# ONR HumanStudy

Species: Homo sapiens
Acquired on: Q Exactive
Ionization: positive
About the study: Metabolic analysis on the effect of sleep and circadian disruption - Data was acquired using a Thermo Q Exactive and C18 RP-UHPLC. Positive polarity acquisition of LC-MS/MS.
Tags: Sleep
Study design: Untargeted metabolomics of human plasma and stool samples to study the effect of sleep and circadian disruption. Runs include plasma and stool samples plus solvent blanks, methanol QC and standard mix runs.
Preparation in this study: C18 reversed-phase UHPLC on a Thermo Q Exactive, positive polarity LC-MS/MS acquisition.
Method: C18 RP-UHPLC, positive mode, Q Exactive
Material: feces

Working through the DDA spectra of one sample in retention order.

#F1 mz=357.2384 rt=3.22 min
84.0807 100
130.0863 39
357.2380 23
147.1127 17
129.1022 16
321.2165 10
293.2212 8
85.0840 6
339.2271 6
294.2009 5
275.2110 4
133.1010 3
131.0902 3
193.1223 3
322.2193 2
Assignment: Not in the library, but it fragments like FA 11:1 amide of lysine offset by +43.9898 = +CO2. Likely C18H32N2O5, observed as [M+H]+. Probably a carboxyl group added; the site is not known. The formula is firmer than the structure.
Peaks: 84.0807 = C5H10N+; 129.1022 = C6H13N2O+; 130.0863 = C6H12NO2+; 147.1127 = C6H15N2O2+; 193.1223 = C12H17O2+ loss of C6H16N2O3; 357.2380 = C18H33N2O5+ precursor

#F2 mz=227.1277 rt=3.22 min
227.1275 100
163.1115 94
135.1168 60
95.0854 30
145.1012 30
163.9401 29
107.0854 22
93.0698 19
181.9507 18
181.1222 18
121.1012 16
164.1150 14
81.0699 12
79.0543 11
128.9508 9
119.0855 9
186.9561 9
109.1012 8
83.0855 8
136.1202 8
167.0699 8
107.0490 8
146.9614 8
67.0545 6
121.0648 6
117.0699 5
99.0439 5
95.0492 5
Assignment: Ion C12H19O4+, likely [M+H]+ of C12H18O4; structure open. (p = 0.90).
Peaks: 67.0545 = C5H7+ loss of C7H12O4; 79.0543 = C6H7+ loss of C6H12O4; 81.0699 = C6H9+ loss of C6H10O4; 83.0855 = C6H11+ loss of C6H8O4; 93.0698 = C7H9+ loss of C5H10O4; 95.0492 = C6H7O+ loss of C6H12O3; 95.0854 = C7H11+ loss of C5H8O4; 99.0439 = C5H7O2+ loss of C7H12O2; 107.0490 = C7H7O+ loss of C5H12O3; 107.0854 = C8H11+ loss of C4H8O4; 109.1012 = C8H13+ loss of C4H6O4; 117.0699 = C9H9+ loss of C3H10O4; 119.0855 = C9H11+ loss of C3H8O4; 121.0648 = C8H9O+ loss of C4H10O3; 121.1012 = C9H13+ loss of C3H6O4; 135.1168 = C10H15+ loss of C2H4O4; 145.1012 = C11H13+ loss of CH6O4; 163.1115 = C11H15O+ loss of CH2O2 + H2O; 167.0699 = C9H11O3+ loss of C3H8O; 181.1222 = C11H17O2+ loss of CH2O2; 227.1275 = C12H19O4+ precursor

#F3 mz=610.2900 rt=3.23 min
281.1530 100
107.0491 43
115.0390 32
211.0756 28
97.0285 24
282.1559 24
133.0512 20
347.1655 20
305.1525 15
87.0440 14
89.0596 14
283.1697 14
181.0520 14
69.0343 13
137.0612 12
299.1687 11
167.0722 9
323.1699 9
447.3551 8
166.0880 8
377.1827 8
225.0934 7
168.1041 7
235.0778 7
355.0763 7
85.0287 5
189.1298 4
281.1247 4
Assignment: The ion is C30H44NO12+. (p = 0.98).
Peaks: 69.0343 = C4H5O+; 85.0287 = C4H5O2+; 87.0440 = C4H7O2+; 89.0596 = C4H9O2+; 97.0285 = C5H5O2+; 107.0491 = C7H7O+; 115.0390 = C5H7O3+; 211.0756 = C14H11O2+; 281.1247 = C11H21O8+; 281.1530 = C19H21O2+; 283.1697 = C19H23O2+; 299.1687 = C12H27O8+; 305.1525 = C21H21O2+; 323.1699 = C14H27O8+; 377.1827 = C17H29O9+

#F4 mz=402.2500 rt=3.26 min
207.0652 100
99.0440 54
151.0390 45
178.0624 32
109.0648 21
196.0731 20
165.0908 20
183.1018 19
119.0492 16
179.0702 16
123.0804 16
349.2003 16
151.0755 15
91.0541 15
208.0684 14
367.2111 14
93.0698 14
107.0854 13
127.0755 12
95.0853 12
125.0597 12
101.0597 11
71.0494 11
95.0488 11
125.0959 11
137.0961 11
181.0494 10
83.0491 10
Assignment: Ion C20H36NO7+, likely [M+NH4]+ of C20H32O7; structure open. (p = 0.94).
Peaks: 71.0494 = C4H7O+; 83.0491 = C5H7O+; 91.0541 = C7H7+; 93.0698 = C7H9+; 95.0488 = C6H7O+; 95.0853 = C7H11+; 99.0440 = C5H7O2+; 101.0597 = C5H9O2+; 107.0854 = C8H11+; 109.0648 = C7H9O+; 119.0492 = C8H7O+; 123.0804 = C8H11O+; 125.0597 = C7H9O2+; 125.0959 = C8H13O+; 127.0755 = C7H11O2+; 137.0961 = C9H13O+; 151.0390 = C8H7O3+; 151.0755 = C9H11O2+; 165.0908 = C10H13O2+; 179.0702 = C10H11O3+; 181.0494 = C9H9O4+; 183.1018 = C10H15O3+; 207.0652 = C11H11O4+ loss of C9H25NO3; 349.2003 = C20H29O5+ loss of 2 H2O + NH3; 367.2111 = C20H31O6+ loss of H2O + NH3

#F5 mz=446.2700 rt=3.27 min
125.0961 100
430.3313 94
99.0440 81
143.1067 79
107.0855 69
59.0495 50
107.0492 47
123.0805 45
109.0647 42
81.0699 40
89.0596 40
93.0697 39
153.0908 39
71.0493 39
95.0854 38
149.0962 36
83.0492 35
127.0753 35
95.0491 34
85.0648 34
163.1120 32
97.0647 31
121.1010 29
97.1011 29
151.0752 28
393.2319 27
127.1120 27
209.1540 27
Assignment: The ion is C22H40NO8+. (p = 0.93).
Peaks: 59.0495 = C3H7O+; 71.0493 = C4H7O+; 81.0699 = C6H9+; 83.0492 = C5H7O+; 85.0648 = C5H9O+; 89.0596 = C4H9O2+; 93.0697 = C7H9+; 95.0491 = C6H7O+; 95.0854 = C7H11+; 97.0647 = C6H9O+; 97.1011 = C7H13+; 99.0440 = C5H7O2+; 107.0492 = C7H7O+; 107.0855 = C8H11+; 109.0647 = C7H9O+; 121.1010 = C9H13+; 123.0805 = C8H11O+; 125.0961 = C8H13O+; 127.0753 = C7H11O2+; 127.1120 = C8H15O+; 143.1067 = C8H15O2+; 149.0962 = C10H13O+; 151.0752 = C9H11O2+; 153.0908 = C9H13O2+; 163.1120 = C11H15O+; 209.1540 = C13H21O2+

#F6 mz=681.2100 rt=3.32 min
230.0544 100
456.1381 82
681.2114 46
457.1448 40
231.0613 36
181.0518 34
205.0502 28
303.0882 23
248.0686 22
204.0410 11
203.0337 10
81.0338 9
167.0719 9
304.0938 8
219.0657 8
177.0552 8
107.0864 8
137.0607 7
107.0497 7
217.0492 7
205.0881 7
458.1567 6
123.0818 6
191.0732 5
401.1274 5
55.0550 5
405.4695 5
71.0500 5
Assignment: Ion C33H38NaO14+, likely [M+Na]+ of C33H38O14; structure open. (p = 0.93).
Peaks: 55.0550 = C4H7+; 71.0500 = C4H7O+; 81.0338 = C5H5O+; 107.0497 = C7H7O+; 107.0864 = C8H11+; 123.0818 = C8H11O+; 137.0607 = C8H9O2+; 177.0552 = C10H9O3+; 203.0337 = C11H7O4+; 205.0502 = C11H9O4+; 217.0492 = C12H9O4+; 219.0657 = C12H11O4+; 231.0613 = C11H12NaO4+; 303.0882 = C16H15O6+; 457.1448 = C22H26NaO9+; 681.2114 = C33H38NaO14+ precursor

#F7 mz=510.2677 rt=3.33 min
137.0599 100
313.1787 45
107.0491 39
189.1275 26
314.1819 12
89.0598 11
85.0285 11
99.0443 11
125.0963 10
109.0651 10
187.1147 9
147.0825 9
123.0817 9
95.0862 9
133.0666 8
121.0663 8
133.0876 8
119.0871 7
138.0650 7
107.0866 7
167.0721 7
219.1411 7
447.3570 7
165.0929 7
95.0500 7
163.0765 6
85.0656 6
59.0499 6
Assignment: Ion C26H40NO9+, likely [M+NH4]+ of C26H36O9; structure open. (p = 0.93).
Peaks: 59.0499 = C3H7O+; 85.0285 = C4H5O2+; 85.0656 = C5H9O+; 89.0598 = C4H9O2+; 95.0500 = C6H7O+; 95.0862 = C7H11+; 99.0443 = C5H7O2+; 107.0491 = C7H7O+; 107.0866 = C8H11+; 109.0651 = C7H9O+; 121.0663 = C8H9O+; 123.0817 = C8H11O+; 125.0963 = C8H13O+; 137.0599 = C8H9O2+; 163.0765 = C10H11O2+; 189.1275 = C13H17O+; 313.1787 = C20H25O3+ loss of C6H15NO6

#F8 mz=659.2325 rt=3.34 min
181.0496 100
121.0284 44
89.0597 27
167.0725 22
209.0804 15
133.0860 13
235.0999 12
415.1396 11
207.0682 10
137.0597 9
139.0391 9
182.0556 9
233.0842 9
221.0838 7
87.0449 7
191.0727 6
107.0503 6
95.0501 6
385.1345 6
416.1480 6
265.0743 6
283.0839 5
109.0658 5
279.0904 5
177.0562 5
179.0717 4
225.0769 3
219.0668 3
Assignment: Ion C33H39O14+, likely [M+H]+ of C33H38O14; structure open. Likely class: Furanoid lignans. (p = 0.91).
Peaks: 87.0449 = C4H7O2+; 89.0597 = C4H9O2+; 95.0501 = C6H7O+; 107.0503 = C7H7O+; 109.0658 = C7H9O+; 121.0284 = C7H5O2+; 133.0860 = C6H13O3+; 137.0597 = C8H9O2+; 139.0391 = C7H7O3+; 177.0562 = C10H9O3+; 181.0496 = C9H9O4+; 209.0804 = C11H13O4+; 385.1345 = C14H25O12+; 415.1396 = C22H23O8+

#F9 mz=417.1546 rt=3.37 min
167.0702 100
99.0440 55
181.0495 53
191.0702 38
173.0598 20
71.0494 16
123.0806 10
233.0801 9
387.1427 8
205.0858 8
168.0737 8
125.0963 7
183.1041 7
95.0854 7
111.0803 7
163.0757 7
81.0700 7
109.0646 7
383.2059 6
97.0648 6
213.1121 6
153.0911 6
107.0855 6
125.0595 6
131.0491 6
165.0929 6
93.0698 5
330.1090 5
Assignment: The ion is C22H25O8+. (p = 0.96).
Peaks: 71.0494 = C4H7O+; 81.0700 = C6H9+; 93.0698 = C7H9+; 95.0854 = C7H11+; 97.0648 = C6H9O+; 99.0440 = C5H7O2+; 107.0855 = C8H11+; 109.0646 = C7H9O+; 111.0803 = C7H11O+; 123.0806 = C8H11O+; 125.0595 = C7H9O2+; 125.0963 = C8H13O+; 131.0491 = C9H7O+; 153.0911 = C9H13O2+; 163.0757 = C10H11O2+; 167.0702 = C9H11O3+; 173.0598 = C11H9O2+; 181.0495 = C9H9O4+; 191.0702 = C11H11O3+; 205.0858 = C12H13O3+; 213.1121 = C11H17O4+; 233.0801 = C13H13O4+ loss of C9H12O4; 387.1427 = C21H23O7+ loss of CH2O

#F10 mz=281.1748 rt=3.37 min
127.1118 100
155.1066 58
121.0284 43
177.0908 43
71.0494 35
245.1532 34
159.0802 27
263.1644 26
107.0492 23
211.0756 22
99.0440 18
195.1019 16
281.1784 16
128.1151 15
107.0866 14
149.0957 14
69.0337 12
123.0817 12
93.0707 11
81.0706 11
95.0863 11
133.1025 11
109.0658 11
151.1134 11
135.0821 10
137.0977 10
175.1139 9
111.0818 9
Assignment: The ion is C16H25O4+. (p = 0.99).
Peaks: 69.0337 = C4H5O+; 71.0494 = C4H7O+; 81.0706 = C6H9+; 93.0707 = C7H9+ loss of C9H16O4; 95.0863 = C7H11+ loss of C9H14O4; 99.0440 = C5H7O2+ loss of C11H18O2; 107.0492 = C7H7O+ loss of C9H18O3; 107.0866 = C8H11+ loss of C8H14O4; 109.0658 = C7H9O+ loss of C9H16O3; 111.0818 = C7H11O+ loss of C9H14O3; 121.0284 = C7H5O2+ loss of C9H20O2; 123.0817 = C8H11O+ loss of C8H14O3; 127.1118 = C8H15O+ loss of C8H10O3; 133.1025 = C10H13+ loss of C6H12O4; 149.0957 = C10H13O+ loss of C6H12O3; 155.1066 = C9H15O2+ loss of C7H10O2; 177.0908 = C11H13O2+ loss of C5H12O2; 195.1019 = C11H15O3+ loss of C5H10O; 245.1532 = C16H21O2+ loss of 2 H2O; 263.1644 = C16H23O3+ loss of H2O

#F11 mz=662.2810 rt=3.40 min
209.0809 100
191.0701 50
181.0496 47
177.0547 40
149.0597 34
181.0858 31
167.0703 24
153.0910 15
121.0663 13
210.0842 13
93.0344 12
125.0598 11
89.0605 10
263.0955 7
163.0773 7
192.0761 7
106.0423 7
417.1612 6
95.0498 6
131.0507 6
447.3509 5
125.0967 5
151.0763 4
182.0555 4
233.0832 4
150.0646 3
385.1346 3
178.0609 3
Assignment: Ion C33H44NO13+, likely [M+NH4]+ of C33H40O13; structure open. (p = 0.99).
Peaks: 89.0605 = C4H9O2+; 93.0344 = C6H5O+; 95.0498 = C6H7O+; 121.0663 = C8H9O+; 125.0598 = C7H9O2+; 125.0967 = C8H13O+; 149.0597 = C9H9O2+; 151.0763 = C9H11O2+; 153.0910 = C9H13O2+; 167.0703 = C9H11O3+; 177.0547 = C10H9O3+; 181.0496 = C9H9O4+; 181.0858 = C10H13O3+; 191.0701 = C11H11O3+; 209.0809 = C11H13O4+; 417.1612 = C15H29O13+

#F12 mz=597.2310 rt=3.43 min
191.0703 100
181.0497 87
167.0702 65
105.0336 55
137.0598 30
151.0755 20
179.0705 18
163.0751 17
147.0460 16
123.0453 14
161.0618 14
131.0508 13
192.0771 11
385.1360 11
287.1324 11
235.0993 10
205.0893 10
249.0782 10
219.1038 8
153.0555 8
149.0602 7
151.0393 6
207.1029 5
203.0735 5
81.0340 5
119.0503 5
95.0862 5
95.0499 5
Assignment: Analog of HDPP-syringaresinol (COc1cc(C(=O)C(CO)Oc2c(OC)cc(C3OCC4C(c5cc(OC)c(O)c(OC)c5)OCC34)cc2OC)cc(OC)c1O); mass difference -46.0055, -CH2O2. Formula C32H36O11, [M+H]+. Treat the relationship as a lead only.
Peaks: 81.0340 = C5H5O+; 105.0336 = C7H5O+; 119.0503 = C8H7O+; 123.0453 = C7H7O2+; 137.0598 = C8H9O2+; 149.0602 = C9H9O2+; 151.0393 = C8H7O3+; 153.0555 = C8H9O3+; 163.0751 = C10H11O2+; 167.0702 = C9H11O3+; 179.0705 = C10H11O3+; 181.0497 = C9H9O4+; 191.0703 = C11H11O3+

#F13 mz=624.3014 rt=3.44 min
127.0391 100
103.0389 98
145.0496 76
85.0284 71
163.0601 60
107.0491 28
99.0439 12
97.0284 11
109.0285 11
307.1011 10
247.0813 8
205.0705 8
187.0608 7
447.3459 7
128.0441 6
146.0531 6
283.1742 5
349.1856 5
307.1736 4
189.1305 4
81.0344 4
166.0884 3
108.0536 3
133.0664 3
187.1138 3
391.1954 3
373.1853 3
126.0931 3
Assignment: Ion C31H46NO12+, likely [M+NH4]+ of C31H42O12; structure open. Likely class: Saccharolipids. (p = 0.97).
Peaks: 85.0284 = C4H5O2+; 97.0284 = C5H5O2+; 99.0439 = C5H7O2+; 103.0389 = C4H7O3+; 107.0491 = C7H7O+; 109.0285 = C6H5O2+; 127.0391 = C6H7O3+; 145.0496 = C6H9O4+; 163.0601 = C6H11O5+; 187.0608 = C8H11O5+; 205.0705 = C8H13O6+; 247.0813 = C10H15O7+; 283.1742 = C12H27O7+; 307.1011 = C12H19O9+; 307.1736 = C14H27O7+; 349.1856 = C16H29O8+
Structure candidates for C31H42O12 [M+NH4]+, most likely first: CC(O)(CC(=O)O)CC(=O)OCC1OC(OC(CCCCc2ccc(O)cc2)CCc2ccc(O)cc2)C(O)C(O)C1O (in silico) (15%); none of these (85%)

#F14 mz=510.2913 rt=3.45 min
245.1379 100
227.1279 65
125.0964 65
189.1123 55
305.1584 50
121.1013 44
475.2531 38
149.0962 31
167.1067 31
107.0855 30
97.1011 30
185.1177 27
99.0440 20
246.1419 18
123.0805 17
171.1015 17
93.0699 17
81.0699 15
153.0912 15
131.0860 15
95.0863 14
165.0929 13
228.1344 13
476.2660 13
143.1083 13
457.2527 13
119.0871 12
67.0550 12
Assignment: Ion C23H44NO11+, likely [M+NH4]+ of C23H40O11; structure open. (p = 0.98).
Peaks: 67.0550 = C5H7+; 81.0699 = C6H9+; 93.0699 = C7H9+; 95.0863 = C7H11+; 97.1011 = C7H13+; 99.0440 = C5H7O2+; 107.0855 = C8H11+; 121.1013 = C9H13+; 123.0805 = C8H11O+; 125.0964 = C8H13O+; 131.0860 = C10H11+; 149.0962 = C10H13O+; 153.0912 = C9H13O2+; 167.1067 = C10H15O2+; 171.1015 = C9H15O3+; 185.1177 = C10H17O3+; 189.1123 = C9H17O4+; 227.1279 = C12H19O4+; 245.1379 = C12H21O5+; 305.1584 = C14H25O7+; 475.2531 = C23H39O10+ loss of H2O + NH3

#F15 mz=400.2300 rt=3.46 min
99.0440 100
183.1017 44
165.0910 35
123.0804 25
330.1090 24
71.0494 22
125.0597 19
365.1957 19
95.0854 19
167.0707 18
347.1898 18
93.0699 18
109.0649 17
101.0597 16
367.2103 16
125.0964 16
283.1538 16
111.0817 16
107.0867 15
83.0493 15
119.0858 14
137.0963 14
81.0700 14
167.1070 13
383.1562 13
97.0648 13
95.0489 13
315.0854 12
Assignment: Ion C20H34NO7+, likely [M+NH4]+ of C20H30O7; structure open. (p = 0.91).
Peaks: 71.0494 = C4H7O+; 81.0700 = C6H9+; 83.0493 = C5H7O+; 93.0699 = C7H9+; 95.0489 = C6H7O+; 95.0854 = C7H11+; 97.0648 = C6H9O+; 99.0440 = C5H7O2+; 101.0597 = C5H9O2+; 107.0867 = C8H11+; 109.0649 = C7H9O+; 111.0817 = C7H11O+; 119.0858 = C9H11+; 123.0804 = C8H11O+; 125.0597 = C7H9O2+; 125.0964 = C8H13O+; 137.0963 = C9H13O+; 165.0910 = C10H13O2+; 167.0707 = C9H11O3+; 167.1070 = C10H15O2+; 183.1017 = C10H15O3+; 283.1538 = C15H23O5+ loss of C5H11NO2; 365.1957 = C20H29O6+ loss of H2O + NH3

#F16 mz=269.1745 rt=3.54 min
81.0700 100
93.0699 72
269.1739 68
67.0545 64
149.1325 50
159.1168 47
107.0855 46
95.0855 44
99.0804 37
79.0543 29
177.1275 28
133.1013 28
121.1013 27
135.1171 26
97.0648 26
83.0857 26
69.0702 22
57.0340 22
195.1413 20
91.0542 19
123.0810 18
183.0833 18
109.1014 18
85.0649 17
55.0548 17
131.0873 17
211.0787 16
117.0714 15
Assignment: The ion is C15H25O4+. (p = 1.00).
Peaks: 55.0548 = C4H7+; 57.0340 = C3H5O+; 67.0545 = C5H7+; 69.0702 = C5H9+; 79.0543 = C6H7+ loss of C9H18O4; 81.0700 = C6H9+ loss of C9H16O4; 83.0857 = C6H11+ loss of C9H14O4; 85.0649 = C5H9O+ loss of C10H16O3; 91.0542 = C7H7+ loss of C8H18O4; 93.0699 = C7H9+ loss of C8H16O4; 95.0855 = C7H11+ loss of C8H14O4; 97.0648 = C6H9O+ loss of C9H16O3; 99.0804 = C6H11O+ loss of C9H14O3; 107.0855 = C8H11+ loss of C7H14O4; 109.1014 = C8H13+ loss of C7H12O4; 121.1013 = C9H13+ loss of C6H12O4; 123.0810 = C8H11O+ loss of C7H14O3; 133.1013 = C10H13+ loss of C5H12O4; 135.1171 = C10H15+ loss of C5H10O4; 149.1325 = C11H17+ loss of C4H8O4; 159.1168 = C12H15+ loss of C3H10O4; 177.1275 = C12H17O+ loss of C3H8O3; 269.1739 = C15H25O4+ precursor

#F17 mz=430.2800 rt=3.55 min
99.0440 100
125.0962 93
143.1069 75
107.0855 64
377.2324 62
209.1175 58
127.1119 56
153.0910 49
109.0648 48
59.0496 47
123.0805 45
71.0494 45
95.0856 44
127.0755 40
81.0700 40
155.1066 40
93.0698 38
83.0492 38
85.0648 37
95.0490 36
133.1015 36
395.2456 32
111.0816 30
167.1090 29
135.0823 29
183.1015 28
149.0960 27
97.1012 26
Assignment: The ion is C22H40NO7+. (p = 0.99).
Peaks: 59.0496 = C3H7O+; 71.0494 = C4H7O+; 81.0700 = C6H9+; 83.0492 = C5H7O+; 85.0648 = C5H9O+; 93.0698 = C7H9+; 95.0490 = C6H7O+; 95.0856 = C7H11+; 97.1012 = C7H13+; 99.0440 = C5H7O2+; 107.0855 = C8H11+; 109.0648 = C7H9O+; 111.0816 = C7H11O+; 123.0805 = C8H11O+; 125.0962 = C8H13O+; 127.0755 = C7H11O2+; 127.1119 = C8H15O+; 133.1015 = C10H13+; 143.1069 = C8H15O2+; 149.0960 = C10H13O+; 153.0910 = C9H13O2+; 155.1066 = C9H15O2+; 183.1015 = C10H15O3+; 209.1175 = C12H17O3+; 377.2324 = C22H33O5+ loss of 2 H2O + NH3; 395.2456 = C22H35O6+ loss of H2O + NH3

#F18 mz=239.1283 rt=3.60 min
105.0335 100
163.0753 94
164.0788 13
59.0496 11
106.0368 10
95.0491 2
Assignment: Ion C13H19O4+, likely [M+H]+ of C13H18O4; structure open. (p = 0.97).
Peaks: 59.0496 = C3H7O+ loss of C10H12O3; 105.0335 = C7H5O+ loss of C6H14O3; 163.0753 = C10H11O2+ loss of C3H8O2
Structure candidates for C13H18O4 [M+H]+, most likely first: 2-[2-(2-methoxyethoxy)ethoxy]-1-phenylethanone, COCCOCCOCC(=O)c1ccccc1 (14%); 1-(2-hydroxypropoxy)propan-2-yl benzoate, CC(O)COCC(C)OC(=O)c1ccccc1 (9%); none of these (77%)

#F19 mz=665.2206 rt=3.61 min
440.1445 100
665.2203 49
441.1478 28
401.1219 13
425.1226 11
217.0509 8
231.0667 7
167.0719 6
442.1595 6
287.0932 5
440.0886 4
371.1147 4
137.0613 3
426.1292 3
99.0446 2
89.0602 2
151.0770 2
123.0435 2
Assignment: Ion C33H38NaO13+, likely [M+Na]+ of C33H38O13; structure open. Likely class: Furanoid lignans. (p = 0.96).
Peaks: 217.0509 = C12H9O4+; 231.0667 = C13H11O4+; 287.0932 = C16H15O5+; 665.2203 = C33H38NaO13+ precursor
Structure candidates for C33H38O13 [M+Na]+, most likely first: HDPP-syringaresinol, COc1cc(C(=O)C(CO)Oc2c(OC)cc(C3OCC4C(c5cc(OC)c(O)c(OC)c5)OCC34)cc2OC)cc(OC)c1O (in silico) (23%); none of these (77%)

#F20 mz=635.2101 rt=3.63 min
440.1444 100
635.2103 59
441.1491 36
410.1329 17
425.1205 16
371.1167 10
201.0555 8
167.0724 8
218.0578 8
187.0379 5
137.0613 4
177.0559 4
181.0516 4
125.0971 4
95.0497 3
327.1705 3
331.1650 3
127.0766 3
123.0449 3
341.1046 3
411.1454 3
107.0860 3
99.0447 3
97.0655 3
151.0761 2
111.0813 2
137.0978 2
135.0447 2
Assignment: Ion C32H36NaO12+, likely [M+Na]+ of C32H36O12; structure open. Likely class: Furanoid lignans. (p = 0.95).
Peaks: 177.0559 = C10H9O3+; 201.0555 = C12H9O3+; 635.2103 = C32H36NaO12+ precursor
Structure candidates for C32H36O12 [M+Na]+, most likely first: COc1cc(C(=O)C(CO)Oc2c(OC)cc(C3OCC4C(c5cc(OC)c(O)c(OC)c5)OCC34)cc2OC)ccc1O (in silico) (16%); none of these (84%)

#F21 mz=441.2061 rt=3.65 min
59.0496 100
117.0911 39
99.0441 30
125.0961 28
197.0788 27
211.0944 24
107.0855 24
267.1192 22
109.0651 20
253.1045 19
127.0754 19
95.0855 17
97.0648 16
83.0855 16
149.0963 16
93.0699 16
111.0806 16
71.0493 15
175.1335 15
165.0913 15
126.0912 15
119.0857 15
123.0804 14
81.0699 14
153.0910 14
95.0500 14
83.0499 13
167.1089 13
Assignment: Ion C20H34NaO9+, likely [M+Na]+ of C20H34O9; structure open. (p = 0.94).
Peaks: 59.0496 = C3H7O+; 71.0493 = C4H7O+; 81.0699 = C6H9+; 83.0499 = C5H7O+; 83.0855 = C6H11+; 93.0699 = C7H9+; 95.0500 = C6H7O+; 95.0855 = C7H11+; 97.0648 = C6H9O+; 99.0441 = C5H7O2+; 107.0855 = C8H11+; 109.0651 = C7H9O+; 111.0806 = C7H11O+; 117.0911 = C6H13O2+; 119.0857 = C9H11+; 123.0804 = C8H11O+; 125.0961 = C8H13O+; 127.0754 = C7H11O2+; 149.0963 = C10H13O+; 153.0910 = C9H13O2+; 165.0913 = C10H13O2+; 175.1335 = C9H19O3+; 197.0788 = C8H14NaO4+; 211.0944 = C9H16NaO4+; 253.1045 = C11H18NaO5+ loss of C9H16O4; 267.1192 = C12H20NaO5+ loss of C8H14O4

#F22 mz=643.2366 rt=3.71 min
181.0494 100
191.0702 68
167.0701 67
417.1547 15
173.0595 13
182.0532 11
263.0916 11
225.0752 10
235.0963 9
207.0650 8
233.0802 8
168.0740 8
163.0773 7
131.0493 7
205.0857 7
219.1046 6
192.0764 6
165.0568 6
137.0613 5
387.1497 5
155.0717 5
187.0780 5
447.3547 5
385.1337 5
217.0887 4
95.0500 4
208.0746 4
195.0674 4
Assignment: Ion C33H39O13+, likely [M+H]+ of C33H38O13; structure open. Likely class: Furanoid lignans. (p = 0.89).
Peaks: 95.0500 = C6H7O+; 131.0493 = C9H7O+; 155.0717 = C8H11O3+; 167.0701 = C9H11O3+; 173.0595 = C11H9O2+; 181.0494 = C9H9O4+; 191.0702 = C11H11O3+; 205.0857 = C12H13O3+; 207.0650 = C11H11O4+; 225.0752 = C11H13O5+; 233.0802 = C13H13O4+; 235.0963 = C13H15O4+; 263.0916 = C14H15O5+; 385.1337 = C14H25O12+; 387.1497 = C14H27O12+; 417.1547 = C22H25O8+
